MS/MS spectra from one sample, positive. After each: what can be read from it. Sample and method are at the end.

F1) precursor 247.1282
247.129 (7, precursor), 229.118 (3, C10H17N2O4+ (loss of H2O)), 228.065 (2), 183.112 (3), 148.060 (3, C5H10NO4+ (loss of C5H9NO)), 146.117 (4), 133.060 (2, C4H9N2O3+), 128.070 (3), 118.086 (2, C5H12NO2+), 114.055 (2), 106.086 (2), 102.091 (9), 87.100 (3), 86.096 (100, C5H12N+), 73.028 (2), 72.081 (12, C4H10N+), 69.070 (2, C5H9+), 62.060 (2)
Assignment: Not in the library, but it fragments like Leu-Glu (CC(C)CC(N)C(=O)NC(CCC(=O)O)C(=O)O) offset by -14.0157 = -CH2. 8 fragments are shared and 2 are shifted. So [M+H]+ of C10H18N2O5. The link is tentative. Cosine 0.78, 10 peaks. Observed at 23 s.

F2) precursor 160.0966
142.086 (2), 133.065 (3), 113.963 (3), 113.059 (3), 111.044 (3), 101.079 (3), 101.060 (3), 100.075 (100, C5H10NO+ (loss of C2H4O2)), 99.044 (3), 71.049 (2), 69.033 (2)
Assignment: Likely formula C7H13NO3 ([M+H]+, ion C7H14NO3+). Observed at 31 s.

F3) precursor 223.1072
223.107 (18, precursor), 206.067 (43), 205.084 (5), 200.971 (2), 181.085 (3), 178.122 (3), 178.072 (3), 165.054 (2), 163.086 (8, C9H11N2O+ (loss of C2H4O2)), 159.969 (4), 149.059 (4), 149.023 (16, C8H5O3+ (loss of C3H10N2)), 141.958 (2), 135.044 (2), 123.116 (3), 123.058 (3), 123.044 (3), 122.054 (31), 121.084 (4), 120.081 (100, C8H10N+), 119.049 (3), 113.964 (3), 101.059 (2), 85.065 (2), 82.023 (10), 58.065 (3)
Assignment: Likely formula C11H14N2O3 ([M+H]+, ion C11H15N2O3+). Observed at 34 s.

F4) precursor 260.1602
243.133 (44, C11H19N2O4+ (loss of NH3)), 243.065 (8), 242.149 (68, C11H20N3O3+ (loss of H2O)), 233.080 (6), 232.068 (6), 228.064 (10), 219.063 (68), 217.085 (14), 205.085 (23), 197.128 (51, C10H17N2O2+ (loss of CH5NO2)), 196.144 (8, C10H18N3O+ (loss of CH2O2 + H2O)), 187.075 (6), 177.091 (23), 171.113 (7, C8H15N2O2+ (loss of C3H7NO2)), 143.118 (24, C7H15N2O+), 132.102 (38, C6H14NO2+), 129.091 (7, C7H13O2+), 129.066 (6, C5H9N2O2+), 128.070 (22, C6H10NO2+), 123.117 (9, C9H15+), 116.107 (100, C6H14NO+), 101.071 (6, C4H9N2O+), 100.076 (6, C5H10NO+), 86.096 (52, C5H12N+), 84.044 (29, C4H6NO+), 83.060 (20, C4H7N2+), 76.076 (40, C3H10NO+), 73.028 (27, C3H5O2+)
Assignment: Likely formula C11H21N3O4 ([M+H]+, ion C11H22N3O4+). Likely class: Carboxylic acids and derivatives. Observed at 36 s.

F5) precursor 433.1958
433.194 (100, precursor), 416.169 (6, C22H26NO7+ (loss of NH3)), 415.185 (13, C22H27N2O6+ (loss of H2O)), 393.199 (28), 378.050 (8), 313.067 (6), 305.137 (29, C17H21O5+), 287.127 (9, C17H19O4+), 286.143 (6, C17H20NO3+), 279.156 (5), 244.097 (7, C14H14NO3+), 233.117 (14, C14H17O3+), 217.122 (12, C14H17O2+), 210.039 (5, C9H8NO5+), 199.111 (5, C14H15O+), 199.071 (36, C8H11N2O4+), 182.044 (39, C8H8NO4+), 181.061 (14, C8H9N2O3+), 175.075 (5, C11H11O2+), 171.076 (15, C7H11N2O3+), 157.061 (16, C6H9N2O3+), 154.049 (10, C7H8NO3+), 153.065 (6, C7H9N2O2+), 147.117 (7, C11H15+), 136.039 (10, C7H6NO2+), 130.050 (17, C5H8NO3+), 101.071 (11, C4H9N2O+), 84.044 (24, C4H6NO+)
Assignment: Likely formula C22H28N2O7 ([M+H]+, ion C22H29N2O7+). Observed at 195 s.

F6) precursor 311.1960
311.196 (100, precursor), 293.213 (2), 293.190 (3), 292.190 (8), 283.201 (6, C15H27N2O3+ (loss of CO)), 275.201 (3), 266.173 (13), 265.191 (41, C15H25N2O2+ (loss of CH2O2)), 256.042 (2), 252.011 (2), 248.164 (2, C15H22NO2+ (loss of CH5NO2)), 225.127 (3), 220.169 (7, C14H22NO+ (loss of C2H5NO3)), 206.117 (4, C12H16NO2+), 198.112 (4, C10H16NO3+), 178.122 (3, C11H16NO+), 170.060 (2, C11H8NO+), 156.102 (5, C8H14NO2+), 154.050 (5, C7H8NO3+), 152.107 (2, C9H14NO+), 138.127 (6, C9H16N+), 121.101 (2, C9H13+), 109.101 (2, C8H13+), 107.085 (2, C8H11+), 95.085 (3, C7H11+), 86.096 (38, C5H12N+), 81.070 (3, C6H9+), 69.070 (2, C5H9+)
Assignment: Composition C16H27N2O4+; not identified further. Observed at 269 s.

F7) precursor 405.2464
405.247 (100, precursor), 377.252 (2, C18H34N4NaO3+ (loss of CO)), 375.140 (1), 369.225 (2), 348.189 (1, C16H27N3NaO4+ (loss of C3H7N)), 329.098 (2), 327.195 (2), 309.184 (1), 306.142 (2, C13H21N3NaO4+ (loss of C6H13N)), 299.088 (1), 273.076 (3), 255.098 (1), 207.099 (2, C10H16NaO3+), 187.148 (2, C14H19+), 177.088 (12, C9H14NaO2+), 167.034 (1, C8H7O4+), 163.072 (5, C8H12NaO2+), 159.117 (1, C12H15+), 147.117 (1, C11H15+), 145.101 (2, C11H13+), 137.023 (1, C7H5O3+), 121.101 (1, C9H13+), 109.101 (1, C8H13+), 109.028 (5, C6H5O2+), 107.085 (1, C8H11+), 95.085 (1, C7H11+), 95.049 (1, C6H7O+), 81.070 (2, C6H9+)
Assignment: Likely formula C19H34N4O4 ([M+Na]+, ion C19H34N4NaO4+). This ion alone may not settle the call. Observed at 270 s.

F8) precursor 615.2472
615.246 (19, precursor), 598.239 (4), 597.237 (28, C36H32F3N2O3+ (loss of H2O)), 557.202 (17), 556.198 (96, C33H27F3N2O3+•), 539.196 (7), 483.170 (4, C29H24FN2O4+), 457.190 (4), 419.177 (9), 416.151 (15), 398.141 (9), 393.082 (9), 392.078 (100), 391.070 (32), 374.068 (9), 364.083 (5), 363.076 (6), 342.090 (6), 335.008 (10), 307.013 (16), 298.065 (7), 283.151 (14), 239.125 (5), 225.109 (6), 207.099 (30), 177.088 (28, C9H12F3+), 163.072 (15, C8H10F3+), 147.117 (11, C11H15+)
Assignment: Level 4: C36H33F3N2O4 | [M+H]+. Observed at 271 s.

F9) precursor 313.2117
313.212 (27, precursor), 296.258 (11), 286.180 (16), 268.263 (12), 253.133 (9), 250.252 (19), 239.182 (9), 238.180 (100, C14H24NO2+ (loss of C2H5NO2)), 236.164 (15, C14H22NO2+ (loss of C2H7NO2)), 194.154 (14, C12H20NO+), 170.044 (17, C7H8NO4+), 167.143 (83, C11H19O+), 163.148 (11, C12H19+), 149.132 (17, C11H17+), 135.117 (10, C10H15+), 123.117 (9, C9H15+), 121.101 (13, C9H13+), 111.080 (13, C7H11O+), 109.101 (14, C8H13+), 107.085 (16, C8H11+), 97.101 (10, C7H13+), 97.065 (10, C6H9O+), 95.085 (25, C7H11+), 83.085 (44, C6H11+), 81.070 (17, C6H9+), 73.065 (10, C4H9O+), 69.070 (16, C5H9+), 57.070 (11, C4H9+)
Assignment: Ion formula probably C16H29N2O4+. This ion alone may not settle the call. Observed at 292 s.

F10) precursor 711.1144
400.152 (18), 348.046 (37), 325.141 (12), 300.133 (12), 299.124 (21), 298.118 (69), 285.106 (8), 284.102 (76), 283.095 (21), 282.122 (32), 281.115 (78), 270.123 (28), 266.092 (11), 256.107 (14), 231.058 (12), 228.113 (42), 199.086 (8), 183.076 (100, C8H11N2O3+), 182.069 (7, C4H13N3O3P+), 171.077 (7, C7H11N2O3+), 155.081 (31, C7H11N2O2+), 154.074 (12), 153.066 (9, C7H9N2O2+), 141.066 (10, C6H9N2O2+), 130.065 (12), 127.086 (8, C6H11N2O+), 125.071 (7, C6H9N2O+), 72.044 (7, C3H6NO+)
Assignment: Composition C21H29N8O16P2+; not identified further. Observed at 341 s.

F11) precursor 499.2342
499.235 (7, precursor), 484.040 (2), 324.179 (5), 323.677 (7), 252.131 (8), 251.127 (100, C14H19O4+), 249.111 (3), 234.120 (2), 233.117 (32, C14H17O3+), 205.122 (30, C13H17O2+), 195.101 (7, C11H15O3+), 191.106 (3), 187.112 (3), 177.091 (2), 109.101 (2), 96.052 (3), 95.049 (54, C6H7O+), 69.070 (3), 67.054 (9, C5H7+)
Assignment: Composition C28H35O8+; not identified further. Observed at 353 s.
Chance of each structure for C28H34O8 [M+H]+: Bisvertinol, CC=CC=CC(=O)C1=C(O)C2(C)C3C(C(=O)C=CC=CC)=C(O)C(C)=C(O)C3(C)OC2(O)C(C)(O)C1, p=0.21; CC=CC=CC(O)=C1C(=O)C(C)=C(O)C2(C)OC3(O)C(C)(O)CC4=C(OC(C=CC)CC4=O)C3(C)C12, p=0.08; other, p=0.71

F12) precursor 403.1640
384.260 (9), 371.184 (12), 327.158 (30), 315.122 (6), 288.133 (15), 287.127 (75, C17H19O4+), 285.148 (8), 266.117 (22, C17H16NO2+), 255.101 (10, C16H15O3+), 239.125 (7), 238.122 (70, C16H16NO+), 231.065 (11, C13H11O4+), 166.131 (7), 165.127 (10), 147.117 (7, C11H15+), 135.117 (8, C10H15+), 133.101 (10, C10H13+), 121.101 (11, C9H13+), 111.080 (6, C7H11O+), 109.101 (8, C8H13+), 107.085 (12, C8H11+), 105.033 (100, C7H5O+), 95.085 (13, C7H11+), 93.070 (9, C7H9+), 84.052 (7), 83.049 (27, C5H7O+), 81.070 (13, C6H9+), 55.054 (10, C4H7+)
Assignment: Likely formula C24H22N2O4 ([M+H]+, ion C24H23N2O4+). Observed at 355 s.

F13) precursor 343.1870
343.187 (54, precursor), 340.224 (4), 325.215 (5), 325.177 (4), 311.200 (5), 300.201 (12), 299.197 (100, C18H28NaO2+ (loss of CO2)), 293.189 (5), 283.205 (3), 189.163 (8, C14H21+), 187.148 (7, C14H19+), 159.116 (3), 155.070 (8, C8H11O3+), 147.117 (6, C11H15+), 145.101 (5, C11H13+), 133.101 (3), 125.059 (3), 123.044 (10, C7H7O2+), 119.085 (6, C9H11+), 109.101 (9, C8H13+), 107.085 (3), 105.070 (3), 95.085 (3), 95.049 (10, C6H7O+), 88.075 (5), 81.070 (3), 67.054 (3), 60.045 (5)
Assignment: Likely formula C19H28O4 ([M+Na]+, ion C19H28NaO4+). Observed at 367 s.

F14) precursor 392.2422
345.016 (3), 336.003 (5), 288.167 (13), 287.164 (100, C18H23O3+), 232.108 (3), 231.101 (4), 209.132 (3), 167.034 (7, C8H7O4+), 165.054 (23, C9H9O3+), 150.026 (7), 149.023 (57, C8H5O3+), 145.098 (3), 142.050 (3), 139.039 (4), 135.117 (4), 133.101 (4, C10H13+), 131.085 (3), 121.101 (3), 114.055 (4), 109.101 (5, C8H13+), 107.085 (4, C8H11+), 95.085 (5, C7H11+), 83.085 (4), 81.070 (6, C6H9+), 71.085 (10, C5H11+), 70.065 (8), 69.070 (6, C5H9+), 57.070 (8, C4H9+)
Assignment: Likely formula C22H30O5 ([M+NH4]+, ion C22H34NO5+). Observed at 370 s.

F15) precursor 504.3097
504.309 (36, precursor), 487.284 (12, C32H39O4+ (loss of NH3)), 486.298 (9, C32H40NO3+ (loss of H2O)), 463.304 (34), 462.297 (42), 436.247 (9, C27H34NO4+ (loss of C5H8)), 298.224 (13), 297.220 (100, C21H29O+), 279.210 (15, C21H27+), 271.241 (9, C20H31+), 269.226 (33, C20H29+), 255.210 (23, C19H27+), 203.143 (8, C14H19O+), 201.127 (9, C14H17O+), 199.148 (8, C15H19+), 191.070 (20, C11H11O3+), 187.148 (8, C14H19+), 185.132 (9, C14H17+), 173.132 (8, C13H17+), 161.132 (21, C12H17+), 159.117 (8, C12H15+), 147.116 (8, C11H15+), 145.064 (13, C10H9O+), 133.101 (10, C10H13+), 107.049 (66, C7H7O+), 95.085 (91, C7H11+), 67.054 (13, C5H7+), 59.049 (8, C3H7O+)
Assignment: Composition C32H42NO4+; not identified further. Observed at 452 s.

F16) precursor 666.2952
666.294 (46, precursor), 648.283 (11, C35H35FN9O3+ (loss of H2O)), 623.276 (28), 596.248 (17), 595.245 (94, C33H32FN6O4+ (loss of C2H5N3)), 525.390 (11), 469.191 (10), 452.117 (13), 451.115 (100, C24H15N6O4+), 434.112 (13), 433.102 (9), 426.174 (11), 424.128 (37), 412.157 (9), 407.125 (15), 398.140 (29), 364.071 (9), 288.052 (10), 270.042 (9), 187.148 (8, C14H19+), 175.148 (9, C13H19+), 147.117 (12, C11H15+), 135.117 (9, C10H15+), 121.101 (10, C9H13+), 109.101 (14, C8H13+), 107.085 (8, C8H11+), 95.085 (13, C7H11+), 81.070 (12, C6H9+)
Assignment: Formula C35H36FN9O4 ([M+H]+), rings plus double bonds: 22. No structure assigned. Observed at 489 s.

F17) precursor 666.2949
666.295 (39, precursor), 648.628 (39), 623.276 (26, C27H45NO15+•), 596.248 (16), 595.245 (95, C25H41NO15+•), 452.118 (12), 451.115 (100), 440.188 (9), 433.102 (9), 424.128 (24, C12H26NO15+), 412.156 (25), 407.125 (12), 398.140 (15), 368.388 (9), 350.056 (9, C8H16NO14+), 298.273 (17, C18H36NO2+), 280.263 (22, C18H34NO+), 262.252 (20, C18H32N+), 175.133 (9, C9H19O3+), 147.117 (9, C11H15+), 117.091 (22, C6H13O2+), 115.075 (11, C6H11O2+), 95.085 (11, C7H11+), 87.044 (14, C4H7O2+), 81.070 (13, C6H9+), 60.045 (44, C2H6NO+), 59.049 (84, C3H7O+), 57.034 (22, C3H5O+)
Assignment: Precursor ion composition C29H48NO16+; no structure assigned. Observed at 522 s.

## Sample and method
Instrument: Q Exactive
Study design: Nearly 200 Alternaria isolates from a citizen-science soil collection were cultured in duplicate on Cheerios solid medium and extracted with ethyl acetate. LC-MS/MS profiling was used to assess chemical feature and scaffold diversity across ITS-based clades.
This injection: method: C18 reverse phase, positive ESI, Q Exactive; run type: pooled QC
Project: Chemical and Genetic Fungal Diversity
